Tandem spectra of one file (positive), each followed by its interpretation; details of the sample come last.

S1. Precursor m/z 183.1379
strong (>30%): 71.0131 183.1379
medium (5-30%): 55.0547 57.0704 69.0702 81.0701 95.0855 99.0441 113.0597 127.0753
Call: Likely formula C11H18O2 ([M+H]+, ion C11H19O2+). RT 415 s.
Structure candidates for C11H18O2 [M+H]+, most likely first: 2-hexyl-2,3-dihydropyran-4-one, CCCCCCC1CC(=O)C=CO1 0.18 | 4-hexyl-3-hydroxycyclopent-2-en-1-one, CCCCCCC1CC(=O)C=C1O 0.04 | 3-methyl-2-pentyl-2,3-dihydropyran-4-one, CCCCCC1OC=CC(=O)C1C 0.04 | 2-methyl-2-pentyl-3H-pyran-4-one, CCCCCC1(C)CC(=O)C=CO1 0.04 | not listed 0.70
Peak formulas, by exact mass: 183.1379 precursor | 127.0753 C7H11O2+ loss of C4H8 | 113.0597 C6H9O2+ loss of C5H10 | 99.0441 C5H7O2+ loss of C6H12 | 95.0855 C7H11+ loss of C4H8O2 | 81.0701 C6H9+ loss of C5H10O2 | 71.0131 C3H3O2+ loss of C8H16 | 69.0702 C5H9+ loss of C6H10O2 | 57.0704 C4H9+ loss of C7H10O2 | 55.0547 C4H7+ loss of C7H12O2

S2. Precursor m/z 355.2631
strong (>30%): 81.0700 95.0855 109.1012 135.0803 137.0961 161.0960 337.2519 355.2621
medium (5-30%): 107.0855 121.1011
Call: Composition C24H35O2+; not identified further. RT 411 s.
Peak formulas, by exact mass: 355.2621 precursor | 337.2519 C24H33O+ loss of H2O | 161.0960 C11H13O+ loss of C13H22O | 137.0961 C9H13O+ | 135.0803 C9H11O+ | 109.1012 C8H13+ | 107.0855 C8H11+ | 95.0855 C7H11+ | 81.0700 C6H9+

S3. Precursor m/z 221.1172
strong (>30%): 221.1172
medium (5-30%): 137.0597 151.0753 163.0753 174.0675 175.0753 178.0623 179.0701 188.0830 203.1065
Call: Composition C13H17O3+; not identified further. RT 412 s.
Peak formulas, by exact mass: 221.1172 precursor | 203.1065 C13H15O2+ loss of H2O | 188.0830 C12H12O2+• | 179.0701 C10H11O3+ loss of C3H6 | 178.0623 C10H10O3+• | 175.0753 C11H11O2+ loss of C2H6O | 174.0675 C11H10O2+• | 163.0753 C10H11O2+ loss of C3H6O | 151.0753 C9H11O2+ loss of C4H6O | 137.0597 C8H9O2+ loss of C5H8O

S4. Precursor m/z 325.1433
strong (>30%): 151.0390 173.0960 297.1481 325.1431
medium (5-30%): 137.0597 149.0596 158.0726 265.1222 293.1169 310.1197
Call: Composition C20H21O4+; not identified further. RT 397 s.
Peak formulas, by exact mass: 325.1431 precursor | 310.1197 C19H18O4+• | 297.1481 C19H21O3+ loss of CO | 293.1169 C19H17O3+ loss of CH4O | 265.1222 C18H17O2+ loss of C2H4O2 | 173.0960 C12H13O+ loss of C8H8O3 | 151.0390 C8H7O3+ loss of C12H14O | 149.0596 C9H9O2+ loss of C11H12O2 | 137.0597 C8H9O2+ loss of C12H12O2

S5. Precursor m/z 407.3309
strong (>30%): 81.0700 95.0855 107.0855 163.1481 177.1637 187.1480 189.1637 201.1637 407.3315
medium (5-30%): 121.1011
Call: Composition C29H43O+; not identified further. RT 395 s.
Peak formulas, by exact mass: 407.3315 precursor | 201.1637 C15H21+ | 189.1637 C14H21+ | 187.1480 C14H19+ | 177.1637 C13H21+ | 163.1481 C12H19+ | 107.0855 C8H11+ | 95.0855 C7H11+ | 81.0700 C6H9+

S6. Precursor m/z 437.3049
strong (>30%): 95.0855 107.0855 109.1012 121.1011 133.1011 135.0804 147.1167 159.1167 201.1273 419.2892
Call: Level 3: related to the [M+H-H2O]+ ion of enoxolone, CC1(C(=O)O)CCC2(C)CCC3(C)C(=CC(=O)C4C5(C)CCC(O)C(C)(C)C5CCC43C)C2C1, with -CH4 (-16.0313 Da). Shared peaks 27, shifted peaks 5. That gives C29H41O3+. The scaffold is a hypothesis. RT 403 s.
Peak formulas, by exact mass: 201.1273 C14H17O+ | 135.0804 C9H11O+ | 109.1012 C8H13+ | 107.0855 C8H11+ | 95.0855 C7H11+

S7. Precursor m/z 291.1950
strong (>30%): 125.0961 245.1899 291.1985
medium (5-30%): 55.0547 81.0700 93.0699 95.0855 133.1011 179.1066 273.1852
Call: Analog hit: FA 18:4;O | [M+H-H2O]+ | delta +15.9949 | +O. 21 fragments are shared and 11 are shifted. Ion formula C18H27O3+. Treat the relationship as a lead only. RT 393 s.
Peak formulas, by exact mass: 291.1985 precursor | 273.1852 C18H25O2+ loss of H2O | 245.1899 C17H25O+ loss of CH2O2 | 179.1066 C11H15O2+ loss of C7H12O | 125.0961 C8H13O+ loss of C10H14O2 | 95.0855 C7H11+ loss of C11H16O3 | 93.0699 C7H9+ loss of C11H18O3 | 81.0700 C6H9+ | 55.0547 C4H7+

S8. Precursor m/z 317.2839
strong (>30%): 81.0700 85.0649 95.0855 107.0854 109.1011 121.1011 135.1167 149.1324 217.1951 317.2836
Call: Composition C22H37O+; not identified further. RT 413 s.
Peak formulas, by exact mass: 317.2836 precursor | 217.1951 C16H25+ loss of C6H12O | 149.1324 C11H17+ loss of C11H20O | 109.1011 C8H13+ | 107.0854 C8H11+ | 95.0855 C7H11+ | 85.0649 C5H9O+ | 81.0700 C6H9+

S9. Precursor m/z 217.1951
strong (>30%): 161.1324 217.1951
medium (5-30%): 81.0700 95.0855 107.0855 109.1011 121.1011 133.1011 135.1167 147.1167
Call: Composition C16H25+; not identified further. RT 413 s.
Peak formulas, by exact mass: 217.1951 precursor | 161.1324 C12H17+ loss of C4H8 | 109.1011 C8H13+ loss of C8H12 | 107.0855 C8H11+ loss of C8H14 | 95.0855 C7H11+ loss of C9H14 | 81.0700 C6H9+ loss of C10H16

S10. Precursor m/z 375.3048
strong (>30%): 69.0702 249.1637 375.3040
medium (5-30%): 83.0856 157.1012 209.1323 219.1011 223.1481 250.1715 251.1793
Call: Composition C28H39+; not identified further. RT 415 s.
Peak formulas, by exact mass: 375.3040 precursor | 251.1793 C19H23+ loss of C9H16 | 250.1715 C19H22+• | 249.1637 C19H21+ loss of C9H18 | 223.1481 C17H19+ loss of C11H20 | 209.1323 C16H17+ loss of C12H22 | 157.1012 C12H13+ | 83.0856 C6H11+ | 69.0702 C5H9+

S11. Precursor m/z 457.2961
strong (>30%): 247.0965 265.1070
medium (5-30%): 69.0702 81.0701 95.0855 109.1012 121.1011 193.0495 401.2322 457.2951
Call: Composition C28H41O5+; not identified further. RT 409 s.
Peak formulas, by exact mass: 457.2951 precursor | 401.2322 C24H33O5+ loss of C4H8 | 265.1070 C14H17O5+ loss of C14H24 | 247.0965 C14H15O4+ | 193.0495 C10H9O4+ | 109.1012 C8H13+ | 95.0855 C7H11+ | 81.0701 C6H9+ | 69.0702 C5H9+

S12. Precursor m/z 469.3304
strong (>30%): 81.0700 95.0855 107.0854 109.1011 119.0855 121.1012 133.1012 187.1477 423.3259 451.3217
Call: [M+H]+ of C30H44O4; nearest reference CC1(C(=O)O)CCC2(C)CCC3(C)C(=C2C1)CC(=O)C1C2(C)CCC(=O)C(C)(C)C2CCC13C, or a close isomer. RT 395 s.
Peak formulas, by exact mass: 451.3217 C30H43O3+ loss of H2O | 423.3259 C29H43O2+ loss of CH2O2 | 187.1477 C14H19+ | 119.0855 C9H11+ | 109.1011 C8H13+ | 107.0854 C8H11+ | 95.0855 C7H11+ | 81.0700 C6H9+

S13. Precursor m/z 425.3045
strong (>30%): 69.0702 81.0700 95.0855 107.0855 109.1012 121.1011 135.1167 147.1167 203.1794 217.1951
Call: Composition C28H41O3+; not identified further. RT 403 s.
Peak formulas, by exact mass: 217.1951 C16H25+ | 203.1794 C15H23+ | 109.1012 C8H13+ | 107.0855 C8H11+ | 95.0855 C7H11+ | 81.0700 C6H9+ | 69.0702 C5H9+

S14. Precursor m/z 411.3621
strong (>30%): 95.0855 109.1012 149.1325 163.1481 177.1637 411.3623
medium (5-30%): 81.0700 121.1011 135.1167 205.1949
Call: Level 3: related to the [M+H-H2O]+ ion of Beta-Boswellic acid, CC1CCC2(C)CCC3(C)C(=CCC4C5(C)CCC(O)C(C)(C(=O)O)C5CCC43C)C2C1C, with -CO (-27.9949 Da). (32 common, 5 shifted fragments) That gives C29H47O+. The link is tentative. RT 410 s.
Peak formulas, by exact mass: 411.3623 precursor | 205.1949 C15H25+ | 177.1637 C13H21+ | 163.1481 C12H19+ | 149.1325 C11H17+ | 109.1012 C8H13+ | 95.0855 C7H11+ | 81.0700 C6H9+

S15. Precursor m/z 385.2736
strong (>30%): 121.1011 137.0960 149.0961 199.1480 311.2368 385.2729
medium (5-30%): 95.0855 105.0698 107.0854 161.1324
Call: Composition C25H37O3+; not identified further. RT 414 s.
Peak formulas, by exact mass: 385.2729 precursor | 311.2368 C22H31O+ loss of C3H6O2 | 199.1480 C15H19+ loss of C10H18O3 | 161.1324 C12H17+ | 149.0961 C10H13O+ | 137.0960 C9H13O+ | 107.0854 C8H11+ | 105.0698 C8H9+ | 95.0855 C7H11+

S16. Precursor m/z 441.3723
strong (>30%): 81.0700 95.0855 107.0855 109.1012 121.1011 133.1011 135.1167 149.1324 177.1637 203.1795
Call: Composition C30H49O2+; not identified further. RT 399 s.
Peak formulas, by exact mass: 203.1795 C15H23+ | 177.1637 C13H21+ | 149.1324 C11H17+ | 109.1012 C8H13+ | 107.0855 C8H11+ | 95.0855 C7H11+ | 81.0700 C6H9+

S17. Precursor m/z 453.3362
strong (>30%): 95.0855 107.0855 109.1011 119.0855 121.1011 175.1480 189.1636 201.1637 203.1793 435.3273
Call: Unassigned. RT 409 s.

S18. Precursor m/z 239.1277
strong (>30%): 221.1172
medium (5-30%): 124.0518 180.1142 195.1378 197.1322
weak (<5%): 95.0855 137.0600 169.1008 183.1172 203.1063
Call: Likely formula C13H18O4 ([M+H]+, ion C13H19O4+). Class: Benzene and substituted derivatives. RT 414 s.
Peak formulas, by exact mass: 221.1172 C13H17O3+ loss of H2O | 203.1063 C13H15O2+ loss of 2 H2O | 195.1378 C12H19O2+ loss of CO2

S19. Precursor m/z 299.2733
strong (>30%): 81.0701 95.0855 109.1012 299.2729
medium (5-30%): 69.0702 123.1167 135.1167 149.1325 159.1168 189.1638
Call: Composition C22H35+; not identified further. RT 414 s.
Peak formulas, by exact mass: 299.2729 precursor | 189.1638 C14H21+ loss of C8H14 | 149.1325 C11H17+ loss of C11H18 | 123.1167 C9H15+ loss of C13H20 | 109.1012 C8H13+ loss of C14H22 | 95.0855 C7H11+ | 81.0701 C6H9+ | 69.0702 C5H9+

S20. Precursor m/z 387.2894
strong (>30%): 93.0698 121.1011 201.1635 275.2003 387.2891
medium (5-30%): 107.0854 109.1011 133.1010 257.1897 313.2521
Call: Composition C25H39O3+; not identified further. RT 410 s.
Peak formulas, by exact mass: 387.2891 precursor | 313.2521 C22H33O+ loss of C3H6O2 | 275.2003 C18H27O2+ loss of C7H12O | 257.1897 C18H25O+ loss of C7H14O2 | 201.1635 C15H21+ loss of C10H18O3 | 109.1011 C8H13+ | 107.0854 C8H11+ | 93.0698 C7H9+

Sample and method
Source given for the study: environmental samples
Instrument: Q Exactive
Method: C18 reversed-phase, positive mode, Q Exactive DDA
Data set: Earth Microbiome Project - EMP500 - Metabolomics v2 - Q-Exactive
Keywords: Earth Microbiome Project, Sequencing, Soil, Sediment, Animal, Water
